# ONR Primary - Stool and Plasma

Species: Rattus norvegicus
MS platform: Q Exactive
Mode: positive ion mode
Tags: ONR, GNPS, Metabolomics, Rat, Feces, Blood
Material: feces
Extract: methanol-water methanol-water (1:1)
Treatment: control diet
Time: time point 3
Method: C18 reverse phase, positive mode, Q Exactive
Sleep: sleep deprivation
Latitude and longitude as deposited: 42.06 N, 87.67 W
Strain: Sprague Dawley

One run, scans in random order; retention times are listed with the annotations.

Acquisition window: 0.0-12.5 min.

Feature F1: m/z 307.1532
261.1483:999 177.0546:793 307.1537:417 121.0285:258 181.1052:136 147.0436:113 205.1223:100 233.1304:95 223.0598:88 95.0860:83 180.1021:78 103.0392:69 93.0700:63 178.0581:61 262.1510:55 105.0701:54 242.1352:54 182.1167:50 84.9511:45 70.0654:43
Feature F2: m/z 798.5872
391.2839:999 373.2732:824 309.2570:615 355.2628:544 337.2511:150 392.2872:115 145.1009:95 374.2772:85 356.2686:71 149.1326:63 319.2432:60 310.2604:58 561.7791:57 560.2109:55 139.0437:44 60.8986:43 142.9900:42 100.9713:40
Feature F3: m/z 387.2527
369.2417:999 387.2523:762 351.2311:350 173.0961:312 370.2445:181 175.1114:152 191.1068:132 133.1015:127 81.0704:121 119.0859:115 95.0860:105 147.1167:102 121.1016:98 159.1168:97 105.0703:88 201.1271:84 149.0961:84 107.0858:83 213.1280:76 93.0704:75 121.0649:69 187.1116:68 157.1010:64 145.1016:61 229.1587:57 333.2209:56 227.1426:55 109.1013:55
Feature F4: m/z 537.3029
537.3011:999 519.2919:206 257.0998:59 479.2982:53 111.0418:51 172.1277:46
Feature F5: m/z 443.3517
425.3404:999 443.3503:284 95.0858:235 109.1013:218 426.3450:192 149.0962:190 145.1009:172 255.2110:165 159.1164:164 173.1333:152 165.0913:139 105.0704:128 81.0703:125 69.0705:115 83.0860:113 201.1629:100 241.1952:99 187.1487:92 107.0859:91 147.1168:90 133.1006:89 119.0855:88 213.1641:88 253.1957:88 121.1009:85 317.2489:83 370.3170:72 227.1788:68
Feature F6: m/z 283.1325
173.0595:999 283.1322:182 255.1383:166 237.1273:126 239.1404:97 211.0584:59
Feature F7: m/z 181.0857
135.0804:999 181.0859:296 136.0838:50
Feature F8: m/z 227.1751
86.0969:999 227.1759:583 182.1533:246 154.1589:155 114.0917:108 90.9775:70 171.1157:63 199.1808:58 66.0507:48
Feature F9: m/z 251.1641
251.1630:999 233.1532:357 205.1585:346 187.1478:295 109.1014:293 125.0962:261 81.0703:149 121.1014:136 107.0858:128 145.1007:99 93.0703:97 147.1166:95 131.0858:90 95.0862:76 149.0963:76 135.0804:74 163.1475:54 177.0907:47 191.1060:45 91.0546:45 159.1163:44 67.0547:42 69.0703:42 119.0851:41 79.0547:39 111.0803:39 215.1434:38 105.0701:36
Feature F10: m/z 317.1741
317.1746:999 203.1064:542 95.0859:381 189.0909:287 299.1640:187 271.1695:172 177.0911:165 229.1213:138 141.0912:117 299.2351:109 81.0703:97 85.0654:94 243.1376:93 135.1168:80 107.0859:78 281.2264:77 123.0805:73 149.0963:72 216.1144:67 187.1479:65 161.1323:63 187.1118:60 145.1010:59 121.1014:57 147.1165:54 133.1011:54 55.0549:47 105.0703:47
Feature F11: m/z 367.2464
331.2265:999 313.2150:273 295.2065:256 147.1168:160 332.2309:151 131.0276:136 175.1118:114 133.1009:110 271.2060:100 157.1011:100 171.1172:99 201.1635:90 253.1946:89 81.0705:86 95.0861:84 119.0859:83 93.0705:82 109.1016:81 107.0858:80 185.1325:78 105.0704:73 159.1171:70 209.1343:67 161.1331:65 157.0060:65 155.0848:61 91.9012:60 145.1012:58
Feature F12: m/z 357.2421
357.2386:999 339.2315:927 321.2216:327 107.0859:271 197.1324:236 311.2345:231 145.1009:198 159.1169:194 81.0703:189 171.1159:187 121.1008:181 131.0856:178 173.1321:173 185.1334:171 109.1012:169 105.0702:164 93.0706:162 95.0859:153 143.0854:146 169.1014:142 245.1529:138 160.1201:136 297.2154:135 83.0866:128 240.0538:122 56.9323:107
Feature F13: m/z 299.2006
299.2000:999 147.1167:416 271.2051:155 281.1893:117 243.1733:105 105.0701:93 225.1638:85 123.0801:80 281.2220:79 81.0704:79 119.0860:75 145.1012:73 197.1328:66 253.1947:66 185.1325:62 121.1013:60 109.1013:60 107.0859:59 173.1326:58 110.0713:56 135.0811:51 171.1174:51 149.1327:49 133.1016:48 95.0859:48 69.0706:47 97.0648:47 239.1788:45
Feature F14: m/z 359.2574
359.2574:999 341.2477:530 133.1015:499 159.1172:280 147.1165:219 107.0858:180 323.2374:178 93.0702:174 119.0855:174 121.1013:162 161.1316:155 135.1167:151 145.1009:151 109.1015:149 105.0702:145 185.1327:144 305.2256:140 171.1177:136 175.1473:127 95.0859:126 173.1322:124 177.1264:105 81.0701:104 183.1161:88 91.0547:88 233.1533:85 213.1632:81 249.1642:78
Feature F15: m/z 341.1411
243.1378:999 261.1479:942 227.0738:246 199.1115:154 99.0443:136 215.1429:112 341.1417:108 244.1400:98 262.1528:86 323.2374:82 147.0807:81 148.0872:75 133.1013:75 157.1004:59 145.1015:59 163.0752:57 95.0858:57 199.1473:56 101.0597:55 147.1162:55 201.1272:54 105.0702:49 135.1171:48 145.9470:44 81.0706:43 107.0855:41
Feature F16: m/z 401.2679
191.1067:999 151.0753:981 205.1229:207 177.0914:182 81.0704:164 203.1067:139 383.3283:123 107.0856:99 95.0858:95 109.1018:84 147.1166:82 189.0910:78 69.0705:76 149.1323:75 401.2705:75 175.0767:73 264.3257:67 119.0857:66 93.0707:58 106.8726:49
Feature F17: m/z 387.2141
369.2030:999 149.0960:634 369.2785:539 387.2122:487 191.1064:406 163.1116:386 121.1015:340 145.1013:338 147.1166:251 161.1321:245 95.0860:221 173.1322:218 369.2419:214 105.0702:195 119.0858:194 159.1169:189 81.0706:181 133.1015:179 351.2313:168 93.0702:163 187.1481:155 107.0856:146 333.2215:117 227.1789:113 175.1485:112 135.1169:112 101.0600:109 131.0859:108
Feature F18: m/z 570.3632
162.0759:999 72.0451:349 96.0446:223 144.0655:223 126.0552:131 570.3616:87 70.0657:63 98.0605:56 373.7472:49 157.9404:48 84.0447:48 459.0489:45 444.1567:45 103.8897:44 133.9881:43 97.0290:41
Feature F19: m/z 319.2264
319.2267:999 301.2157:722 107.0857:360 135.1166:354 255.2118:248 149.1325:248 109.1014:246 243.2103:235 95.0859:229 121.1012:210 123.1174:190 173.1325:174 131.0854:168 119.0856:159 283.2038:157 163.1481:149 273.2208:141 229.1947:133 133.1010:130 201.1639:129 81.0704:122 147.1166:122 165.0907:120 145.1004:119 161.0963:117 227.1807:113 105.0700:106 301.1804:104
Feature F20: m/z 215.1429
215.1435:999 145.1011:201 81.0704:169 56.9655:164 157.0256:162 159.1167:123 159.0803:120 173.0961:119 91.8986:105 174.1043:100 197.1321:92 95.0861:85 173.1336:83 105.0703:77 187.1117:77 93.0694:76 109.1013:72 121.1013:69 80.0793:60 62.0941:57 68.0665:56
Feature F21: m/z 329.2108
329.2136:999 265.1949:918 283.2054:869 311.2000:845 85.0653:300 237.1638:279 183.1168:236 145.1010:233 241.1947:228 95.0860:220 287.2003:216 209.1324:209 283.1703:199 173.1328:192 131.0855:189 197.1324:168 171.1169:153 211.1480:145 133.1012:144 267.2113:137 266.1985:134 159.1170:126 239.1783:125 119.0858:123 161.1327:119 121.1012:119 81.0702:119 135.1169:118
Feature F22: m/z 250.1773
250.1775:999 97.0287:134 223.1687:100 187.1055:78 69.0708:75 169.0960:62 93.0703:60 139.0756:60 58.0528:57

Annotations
F1 (307.1532): The ion is C17H23O5+. Elutes at 4.4 min.
Assigned peaks: m/z 93.0700 C7H9+; m/z 95.0860 C7H11+; m/z 103.0392 C4H7O3+; m/z 105.0701 C8H9+; m/z 121.0285 C7H5O2+; m/z 147.0436 C9H7O2+; m/z 177.0546 C10H9O3+; m/z 205.1223 C13H17O2+; m/z 223.0598 C11H11O5+ loss of C6H12; m/z 261.1483 C16H21O3+ loss of CH2O2; m/z 307.1537 C17H23O5+ (precursor)
F2 (798.5872): The ion is C48H80NO8+. Another ion of the same compound would help confirm this. Elutes at 5.4 min.
Assigned peaks: m/z 145.1009 C11H13+; m/z 149.1326 C11H17+; m/z 309.2570 C23H33+; m/z 319.2432 C24H31+; m/z 355.2628 C24H35O2+; m/z 373.2732 C24H37O3+; m/z 391.2839 C24H39O4+
F3 (387.2527): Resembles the [M+H-H2O]+ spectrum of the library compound (CC(CCC(=O)O)C1CCC2C3CC(=O)C4CC(O)CCC4(C)C3CCC12C, m/z 373.2737); the precursor differs by +O -H2. 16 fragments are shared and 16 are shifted. That gives C24H35O4+. Most simply CH2 oxidized to a carbonyl, position undetermined. Treat the relationship as a lead only. Elutes at 4.8 min.
Assigned peaks: m/z 95.0860 C7H11+; m/z 105.0703 C8H9+; m/z 107.0858 C8H11+; m/z 109.1013 C8H13+; m/z 119.0859 C9H11+; m/z 121.0649 C8H9O+; m/z 121.1016 C9H13+; m/z 133.1015 C10H13+; m/z 145.1016 C11H13+; m/z 147.1167 C11H15+; m/z 149.0961 C10H13O+; m/z 157.1010 C12H13+; m/z 159.1168 C12H15+; m/z 173.0961 C12H13O+; m/z 175.1114 C12H15O+; m/z 187.1116 C13H15O+; m/z 191.1068 C12H15O2+; m/z 201.1271 C14H17O+; m/z 213.1280 C15H17O+; m/z 227.1426 C16H19O+; m/z 229.1587 C16H21O+; m/z 333.2209 C24H29O+ loss of 3 H2O; m/z 351.2311 C24H31O2+ loss of 2 H2O; m/z 369.2417 C24H33O3+ loss of H2O; m/z 387.2523 C24H35O4+ (precursor)
F4 (537.3029): The ion is C27H46NaO9+. Likely class: Steroids and steroid derivatives. Elutes at 5.2 min.
Assigned peaks: m/z 111.0418 C4H8NaO2+; m/z 257.0998 C10H18NaO6+; m/z 479.2982 C25H44NaO7+ loss of C2H2O2; m/z 519.2919 C27H44NaO8+ loss of H2O; m/z 537.3011 C27H46NaO9+ (precursor)
F5 (443.3517): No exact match. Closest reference: 7alpha-Hydroxycholesterol, CC(C)CCCC(C)C1CCC2C3C(O)C=C4CC(O)CCC4(C)C3CCC12C ([M+H-H2O]+ 385.3465), shifted by +58.0055 (+C2H2O2). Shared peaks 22, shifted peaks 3. That gives C29H47O3+. The formula is firmer than the structure. Elutes at 6.5 min.
Assigned peaks: m/z 69.0705 C5H9+; m/z 81.0703 C6H9+; m/z 83.0860 C6H11+; m/z 95.0858 C7H11+; m/z 105.0704 C8H9+; m/z 107.0859 C8H11+; m/z 109.1013 C8H13+; m/z 119.0855 C9H11+; m/z 121.1009 C9H13+; m/z 133.1006 C10H13+; m/z 145.1009 C11H13+; m/z 147.1168 C11H15+; m/z 159.1164 C12H15+; m/z 165.0913 C10H13O2+; m/z 173.1333 C13H17+; m/z 187.1487 C14H19+; m/z 201.1629 C15H21+; m/z 213.1641 C16H21+; m/z 227.1788 C17H23+; m/z 241.1952 C18H25+; m/z 255.2110 C19H27+; m/z 425.3404 C29H45O2+ loss of H2O; m/z 443.3503 C29H47O3+ (precursor)
F6 (283.1325): The ion is C18H19O3+. Elutes at 5.6 min.
Assigned peaks: m/z 173.0595 C11H9O2+; m/z 237.1273 C17H17O+ loss of CH2O2; m/z 255.1383 C17H19O2+ loss of CO; m/z 283.1322 C18H19O3+ (precursor)
F7 (181.0857): C10H13O3+; most likely C10H12O3 as [M+H]+. No structure assigned. Elutes at 3.7 min.
Assigned peaks: m/z 135.0804 C9H11O+ loss of CH2O2; m/z 181.0859 C10H13O3+ (precursor)
F8 (227.1751): C12H23N2O2+; most likely C12H22N2O2 as [M+H]+. No structure assigned. Likely class: Carboxylic acids and derivatives. Elutes at 3.5 min.
Structure candidates for C12H22N2O2 [M+H]+, most likely first: Cyclo(L-leucyl-leucyl), CC(C)CC1NC(=O)C(CC(C)C)NC1=O, p=51%; Cyclo-(Leu-Ile), CCC(C)C1N=C(O)C(CC(C)C)N=C1O, p=4%; none of these, p=45%
Assigned peaks: m/z 86.0969 C5H12N+; m/z 114.0917 C6H12NO+; m/z 154.1589 C10H20N+ loss of C2H3NO2; m/z 182.1533 C11H20NO+ loss of CH3NO; m/z 199.1808 C11H23N2O+ loss of CO; m/z 227.1759 C12H23N2O2+ (precursor)
F9 (251.1641): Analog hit: Damsin | C=C1C(=O)OC2C1CCC(C)C1CCC(=O)C12C | [M+H]+ | delta +2.0157 | +H2. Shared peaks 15, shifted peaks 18. That gives C15H22O3 ([M+H]+). Treat the relationship as a lead only. Elutes at 3.5 min.
Assigned peaks: m/z 67.0547 C5H7+; m/z 69.0703 C5H9+; m/z 79.0547 C6H7+; m/z 81.0703 C6H9+; m/z 91.0546 C7H7+; m/z 93.0703 C7H9+; m/z 95.0862 C7H11+; m/z 105.0701 C8H9+; m/z 107.0858 C8H11+; m/z 109.1014 C8H13+; m/z 111.0803 C7H11O+; m/z 119.0851 C9H11+; m/z 121.1014 C9H13+; m/z 125.0962 C8H13O+; m/z 131.0858 C10H11+; m/z 135.0804 C9H11O+; m/z 145.1007 C11H13+; m/z 147.1166 C11H15+; m/z 149.0963 C10H13O+; m/z 159.1163 C12H15+ loss of C3H8O3; m/z 163.1475 C12H19+ loss of C3H4O3; m/z 177.0907 C11H13O2+ loss of C4H10O; m/z 187.1478 C14H19+ loss of CH2O2 + H2O; m/z 191.1060 C12H15O2+ loss of C3H8O; m/z 205.1585 C14H21O+ loss of CH2O2; m/z 215.1434 C15H19O+ loss of 2 H2O; m/z 233.1532 C15H21O2+ loss of H2O; m/z 251.1630 C15H23O3+ (precursor)
F10 (317.1741): The ion is C19H25O4+. Elutes at 4.1 min.
Assigned peaks: m/z 55.0549 C4H7+; m/z 81.0703 C6H9+; m/z 85.0654 C5H9O+; m/z 95.0859 C7H11+; m/z 105.0703 C8H9+; m/z 107.0859 C8H11+; m/z 121.1014 C9H13+; m/z 123.0805 C8H11O+; m/z 133.1011 C10H13+; m/z 135.1168 C10H15+; m/z 141.0912 C8H13O2+; m/z 145.1010 C11H13+; m/z 147.1165 C11H15+; m/z 149.0963 C10H13O+; m/z 161.1323 C12H17+; m/z 177.0911 C11H13O2+; m/z 187.1118 C13H15O+; m/z 187.1479 C14H19+; m/z 189.0909 C12H13O2+; m/z 203.1064 C13H15O2+; m/z 216.1144 C14H16O2+•; m/z 243.1376 C16H19O2+ loss of C3H6O2; m/z 271.1695 C18H23O2+ loss of CH2O2; m/z 299.1640 C19H23O3+ loss of H2O; m/z 317.1746 C19H25O4+ (precursor)
F11 (367.2464): C21H35O5+; most likely C21H34O5 as [M+H]+. No structure assigned. Likely class: Steroids and steroid derivatives. Elutes at 4.1 min.
Structure candidates for C21H34O5 [M+H]+, most likely first: Cortolone, CC12CCC(O)CC1CCC1C2C(=O)CC2(C)C1CCC2(O)C(O)CO, p=19%; CC12CC(=O)C3C(CCC4C(O)C(O)CCC43C)C1CCC2C(O)CO (in silico), p=3%; none of these, p=78%
Assigned peaks: m/z 81.0705 C6H9+; m/z 93.0705 C7H9+; m/z 95.0861 C7H11+; m/z 105.0704 C8H9+; m/z 107.0858 C8H11+; m/z 109.1016 C8H13+; m/z 119.0859 C9H11+; m/z 133.1009 C10H13+; m/z 145.1012 C11H13+; m/z 147.1168 C11H15+; m/z 155.0848 C12H11+; m/z 157.1011 C12H13+; m/z 159.1171 C12H15+; m/z 161.1331 C12H17+; m/z 171.1172 C13H15+; m/z 175.1118 C12H15O+; m/z 185.1325 C14H17+; m/z 201.1635 C15H21+; m/z 253.1946 C19H25+; m/z 271.2060 C19H27O+ loss of C2H8O4; m/z 295.2065 C21H27O+ loss of H8O4; m/z 331.2265 C21H31O3+ loss of 2 H2O
F12 (357.2421): The ion is C23H33O3+. Elutes at 4.2 min.
Assigned peaks: m/z 81.0703 C6H9+; m/z 83.0866 C6H11+; m/z 93.0706 C7H9+; m/z 95.0859 C7H11+; m/z 105.0702 C8H9+; m/z 107.0859 C8H11+; m/z 109.1012 C8H13+; m/z 121.1008 C9H13+; m/z 131.0856 C10H11+; m/z 143.0854 C11H11+; m/z 145.1009 C11H13+; m/z 159.1169 C12H15+; m/z 169.1014 C13H13+; m/z 171.1159 C13H15+; m/z 173.1321 C13H17+; m/z 185.1334 C14H17+; m/z 197.1324 C15H17+; m/z 245.1529 C16H21O2+; m/z 321.2216 C23H29O+ loss of 2 H2O; m/z 339.2315 C23H31O2+ loss of H2O; m/z 357.2386 C23H33O3+ (precursor)
F13 (299.2006): The ion is C20H27O2+. Elutes at 4.8 min.
Assigned peaks: m/z 69.0706 C5H9+; m/z 81.0704 C6H9+; m/z 95.0859 C7H11+; m/z 97.0648 C6H9O+; m/z 105.0701 C8H9+; m/z 107.0859 C8H11+; m/z 109.1013 C8H13+; m/z 119.0860 C9H11+; m/z 121.1013 C9H13+; m/z 123.0801 C8H11O+; m/z 133.1016 C10H13+; m/z 135.0811 C9H11O+; m/z 145.1012 C11H13+; m/z 147.1167 C11H15+; m/z 149.1327 C11H17+; m/z 171.1174 C13H15+; m/z 173.1326 C13H17+; m/z 185.1325 C14H17+; m/z 197.1328 C15H17+; m/z 225.1638 C17H21+ loss of C3H6O2; m/z 239.1788 C18H23+ loss of C2H4O2; m/z 253.1947 C19H25+ loss of CH2O2; m/z 271.2051 C19H27O+ loss of CO; m/z 281.1893 C20H25O+ loss of H2O; m/z 299.2000 C20H27O2+ (precursor)
F14 (359.2574): Level 3: related to the [M+H]+ ion of 9-acetyl-17-hydroxy-10,14-dimethyl-20-oxahexacyclo[11.9.0.0<2,10>.0<4,9>.0<14, 19>.0<19,21>]docosane, CC(=O)C12CCCCC1CC1C3CC4OC45CC(O)CCC5(C)C3CCC12C, with -C2H4 (-28.0313 Da). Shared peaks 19, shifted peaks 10. So [M+H]+ of C23H34O3. The formula is firmer than the structure. Elutes at 4.0 min.
Assigned peaks: m/z 81.0701 C6H9+; m/z 91.0547 C7H7+; m/z 93.0702 C7H9+; m/z 95.0859 C7H11+; m/z 105.0702 C8H9+; m/z 107.0858 C8H11+; m/z 109.1015 C8H13+; m/z 119.0855 C9H11+; m/z 121.1013 C9H13+; m/z 133.1015 C10H13+; m/z 135.1167 C10H15+; m/z 145.1009 C11H13+; m/z 147.1165 C11H15+; m/z 159.1172 C12H15+; m/z 161.1316 C12H17+; m/z 171.1177 C13H15+; m/z 173.1322 C13H17+; m/z 175.1473 C13H19+; m/z 183.1161 C14H15+; m/z 185.1327 C14H17+; m/z 213.1632 C16H21+; m/z 305.2256 C23H29+ loss of 3 H2O; m/z 323.2374 C23H31O+ loss of 2 H2O; m/z 341.2477 C23H33O2+ loss of H2O; m/z 359.2574 C23H35O3+ (precursor)
F15 (341.1411): The ion is C17H25O5S+. Another ion of the same compound would help confirm this. Elutes at 4.4 min.
Assigned peaks: m/z 81.0706 C6H9+; m/z 95.0858 C7H11+; m/z 99.0443 C5H7O2+; m/z 101.0597 C5H9O2+; m/z 105.0702 C8H9+; m/z 107.0855 C8H11+; m/z 133.1013 C10H13+; m/z 135.1171 C10H15+; m/z 145.1015 C11H13+; m/z 147.0807 C10H11O+; m/z 147.1162 C11H15+; m/z 157.1004 C12H13+; m/z 163.0752 C10H11O2+; m/z 199.1115 C14H15O+; m/z 199.1473 C15H19+; m/z 201.1272 C14H17O+; m/z 215.1429 C15H19O+; m/z 227.0738 C11H15O3S+; m/z 243.1378 C16H19O2+ loss of CH6O3S; m/z 261.1479 C16H21O3+ loss of CH4O2S; m/z 341.1417 C17H25O5S+ (precursor)
F16 (401.2679): C25H37O4+; most likely C25H36O4 as [M+H]+. No structure assigned. Elutes at 6.3 min.
Structure candidates for C25H36O4 [M+H]+, most likely first: 11'-carboxy-gamma-tocotrienol, CC(=CCCC1(C)CCc2cc(O)c(C)c(C)c2O1)CCC=C(C)CCC(=O)O, p=57%; none of these, p=43%
Assigned peaks: m/z 69.0705 C5H9+; m/z 81.0704 C6H9+; m/z 93.0707 C7H9+; m/z 95.0858 C7H11+; m/z 107.0856 C8H11+; m/z 109.1018 C8H13+; m/z 119.0857 C9H11+; m/z 147.1166 C11H15+; m/z 149.1323 C11H17+; m/z 151.0753 C9H11O2+; m/z 177.0914 C11H13O2+; m/z 189.0910 C12H13O2+; m/z 191.1067 C12H15O2+; m/z 203.1067 C13H15O2+; m/z 205.1229 C13H17O2+; m/z 401.2705 C25H37O4+ (precursor)
F17 (387.2141): C21H32NaO5+; most likely C21H32O5 as [M+Na]+. No structure assigned. Elutes at 5.3 min.
Structure candidates for C21H32O5 [M+Na]+, most likely first: Tetrahydrocortisone, CC12CCC(O)CC1CCC1C2C(=O)CC2(C)C1CCC2(O)C(=O)CO, p=38%; Tetrahydroaldosterone, CC12CCC(O)CC1CCC1C2C2CC3(C(O)O2)C(C(=O)CO)CCC13, p=10%; Insignin A, CC(=O)C1COC(O)C2(O)C3CC=C4CC(O)CCC4(C)C3CCC12C, p=4%; none of these, p=48%
Assigned peaks: m/z 81.0706 C6H9+; m/z 93.0702 C7H9+; m/z 95.0860 C7H11+; m/z 101.0600 C5H9O2+; m/z 105.0702 C8H9+; m/z 107.0856 C8H11+; m/z 119.0858 C9H11+; m/z 121.1015 C9H13+; m/z 131.0859 C10H11+; m/z 133.1015 C10H13+; m/z 135.1169 C10H15+; m/z 145.1013 C11H13+; m/z 147.1166 C11H15+; m/z 149.0960 C10H13O+; m/z 159.1169 C12H15+; m/z 161.1321 C12H17+; m/z 163.1116 C11H15O+; m/z 173.1322 C13H17+; m/z 175.1485 C13H19+; m/z 187.1481 C14H19+; m/z 191.1064 C12H15O2+; m/z 227.1789 C17H23+; m/z 369.2030 C21H30NaO4+ loss of H2O; m/z 387.2122 C21H32NaO5+ (precursor)
F18 (570.3632): C30H52NO9+; most likely C30H51NO9 as [M+H]+. No structure assigned. Elutes at 3.6 min.
Assigned peaks: m/z 70.0657 C4H8N+; m/z 72.0451 C3H6NO+; m/z 84.0447 C4H6NO+; m/z 96.0446 C5H6NO+; m/z 97.0290 C5H5O2+; m/z 98.0605 C5H8NO+; m/z 126.0552 C6H8NO2+; m/z 144.0655 C6H10NO3+; m/z 162.0759 C6H12NO4+; m/z 570.3616 C30H52NO9+ (precursor)
F19 (319.2264): The ion is C20H31O3+. Elutes at 3.8 min.
Assigned peaks: m/z 81.0704 C6H9+; m/z 95.0859 C7H11+; m/z 105.0700 C8H9+; m/z 107.0857 C8H11+; m/z 109.1014 C8H13+; m/z 119.0856 C9H11+; m/z 121.1012 C9H13+; m/z 123.1174 C9H15+; m/z 131.0854 C10H11+; m/z 133.1010 C10H13+; m/z 135.1166 C10H15+; m/z 145.1004 C11H13+; m/z 147.1166 C11H15+; m/z 149.1325 C11H17+; m/z 161.0963 C11H13O+; m/z 163.1481 C12H19+; m/z 165.0907 C10H13O2+; m/z 173.1325 C13H17+; m/z 201.1639 C15H21+; m/z 229.1947 C17H25+ loss of C3H6O3; m/z 243.2103 C18H27+ loss of C2H4O3; m/z 255.2118 C19H27+ loss of CH2O2 + H2O; m/z 273.2208 C19H29O+ loss of CH2O2; m/z 301.2157 C20H29O2+ loss of H2O; m/z 319.2267 C20H31O3+ (precursor)
F20 (215.1429): The ion is C15H19O+. Elutes at 4.3 min.
Structure candidates for C15H20O2 [M+H-H2O]+, most likely first: C=C1C(=O)OC2CC3(C)CCCC(=C)C3CC12, p=26%; Frullanolide, C=C1C(=O)OC2C3=C(C)CCCC3(C)CCC12, p=5%; none of these, p=69%
Assigned peaks: m/z 81.0704 C6H9+; m/z 93.0694 C7H9+; m/z 95.0861 C7H11+; m/z 105.0703 C8H9+; m/z 109.1013 C8H13+; m/z 121.1013 C9H13+ loss of C6H6O; m/z 145.1011 C11H13+ loss of C4H6O; m/z 159.0803 C11H11O+ loss of C4H8; m/z 159.1167 C12H15+ loss of C3H4O; m/z 173.0961 C12H13O+ loss of C3H6; m/z 174.1043 C12H14O+•; m/z 187.1117 C13H15O+ loss of C2H4; m/z 197.1321 C15H17+ loss of H2O; m/z 215.1435 C15H19O+ (precursor)
F21 (329.2108): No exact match. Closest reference: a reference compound, CC1(C(=O)O)CCCC2(C)C1CCC13CC(CCC21)C1(CO)OC31 ([M+H-H2O]+ 317.2111), shifted by +12.0000 (+C). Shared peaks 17, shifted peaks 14. That gives C21H29O3+. The formula is firmer than the structure. Elutes at 3.7 min.
Assigned peaks: m/z 81.0702 C6H9+; m/z 95.0860 C7H11+; m/z 119.0858 C9H11+; m/z 121.1012 C9H13+; m/z 131.0855 C10H11+; m/z 133.1012 C10H13+; m/z 135.1169 C10H15+; m/z 145.1010 C11H13+; m/z 159.1170 C12H15+; m/z 171.1169 C13H15+; m/z 173.1328 C13H17+; m/z 183.1168 C14H15+; m/z 197.1324 C15H17+; m/z 209.1324 C16H17+; m/z 211.1480 C16H19+; m/z 237.1638 C18H21+ loss of C3H8O3; m/z 241.1947 C18H25+ loss of C3H4O3; m/z 265.1949 C20H25+ loss of CH2O2 + H2O; m/z 283.2054 C20H27O+ loss of CH2O2; m/z 287.2003 C19H27O2+ loss of C2H2O; m/z 311.2000 C21H27O2+ loss of H2O; m/z 329.2136 C21H29O3+ (precursor)
F22 (250.1773): The ion is C13H25NNaO2+. Another ion of the same compound would help confirm this. Elutes at 4.7 min.
Assigned peaks: m/z 69.0708 C5H9+; m/z 93.0703 C7H9+; m/z 97.0287 C5H5O2+; m/z 139.0756 C8H11O2+; m/z 250.1775 C13H25NNaO2+ (precursor)
